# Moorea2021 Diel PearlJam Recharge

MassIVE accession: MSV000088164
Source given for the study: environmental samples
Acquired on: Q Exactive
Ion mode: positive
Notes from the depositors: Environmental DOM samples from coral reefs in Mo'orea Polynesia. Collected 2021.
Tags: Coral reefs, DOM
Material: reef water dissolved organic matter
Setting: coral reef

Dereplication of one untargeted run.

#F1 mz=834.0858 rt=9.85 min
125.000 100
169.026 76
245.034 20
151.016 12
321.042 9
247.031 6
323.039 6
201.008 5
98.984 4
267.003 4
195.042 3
Unassigned.

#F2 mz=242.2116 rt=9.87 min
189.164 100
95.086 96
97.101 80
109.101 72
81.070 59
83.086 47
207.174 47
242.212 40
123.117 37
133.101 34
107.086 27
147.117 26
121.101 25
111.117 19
Ion formula C14H28NO2+; adduct and structure open. (p = 1.00).
Peak formulas, by exact mass: 81.070: C6H9+ | 83.086: C6H11+ | 95.086: C7H11+ | 97.101: C7H13+ | 107.086: C8H11+ | 109.101: C8H13+ | 111.117: C8H15+ | 121.101: C9H13+ | 123.117: C9H15+ | 133.101: C10H13+ | 147.117: C11H15+ | 189.164: C14H21+ | 207.174: C14H23O+ | 242.212: C14H28NO2+ precursor

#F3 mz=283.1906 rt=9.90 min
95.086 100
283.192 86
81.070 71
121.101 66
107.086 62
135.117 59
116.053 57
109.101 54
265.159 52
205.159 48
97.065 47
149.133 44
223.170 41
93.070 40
Ion formula C16H27O4+; adduct and structure open. (p = 0.99).
Peak formulas, by exact mass: 81.070: C6H9+ | 93.070: C7H9+ | 95.086: C7H11+ | 97.065: C6H9O+ | 107.086: C8H11+ | 109.101: C8H13+ | 121.101: C9H13+ | 135.117: C10H15+ | 149.133: C11H17+ | 205.159: C14H21O+ | 223.170: C14H23O2+ | 283.192: C16H27O4+ precursor

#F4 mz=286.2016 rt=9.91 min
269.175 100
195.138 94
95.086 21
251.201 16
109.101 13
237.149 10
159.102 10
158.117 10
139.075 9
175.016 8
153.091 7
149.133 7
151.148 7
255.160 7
Ion formula C15H28NO4+; adduct and structure open. (p = 1.00).
Peak formulas, by exact mass: 95.086: C7H11+ | 109.101: C8H13+ | 139.075: C8H11O2+ | 149.133: C11H17+ | 151.148: C11H19+ | 153.091: C9H13O2+ | 158.117: C8H16NO2+ | 159.102: C8H15O3+ | 195.138: C12H19O2+ | 237.149: C14H21O3+ | 255.160: C14H23O4+ | 269.175: C15H25O4+

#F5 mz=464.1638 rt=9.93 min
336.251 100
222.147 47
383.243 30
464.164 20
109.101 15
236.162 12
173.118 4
No annotation.

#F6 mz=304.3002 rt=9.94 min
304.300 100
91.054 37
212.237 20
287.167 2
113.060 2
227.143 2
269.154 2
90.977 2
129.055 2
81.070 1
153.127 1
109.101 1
[M]+ of C21H38N: Benzododecinium, CCCCCCCCCCCC[N+](C)(C)Cc1ccccc1, or an isomer much like it. Likely class: Benzene and substituted derivatives. (p = 0.94).
Possible structures for C21H38N [M]+ (probability): 0.94 Benzododecinium, CCCCCCCCCCCC[N+](C)(C)Cc1ccccc1 | 0.06 other
Peak formulas, by exact mass: 91.054: C7H7+ | 212.237: C14H30N+ | 304.300: C21H38N+ precursor

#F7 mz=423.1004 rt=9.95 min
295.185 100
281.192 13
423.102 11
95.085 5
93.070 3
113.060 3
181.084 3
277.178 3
No annotation.

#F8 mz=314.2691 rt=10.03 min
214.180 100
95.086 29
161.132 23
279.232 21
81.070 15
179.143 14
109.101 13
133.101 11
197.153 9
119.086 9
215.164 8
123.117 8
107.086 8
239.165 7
Ion formula C18H36NO3+; adduct and structure open. (p = 0.91).
Peak formulas, by exact mass: 81.070: C6H9+ | 95.086: C7H11+ | 107.086: C8H11+ | 109.101: C8H13+ | 119.086: C9H11+ | 123.117: C9H15+ | 133.101: C10H13+ | 161.132: C12H17+ | 197.153: C12H21O2+ | 214.180: C12H24NO2+ | 215.164: C12H23O3+ | 279.232: C18H31O2+
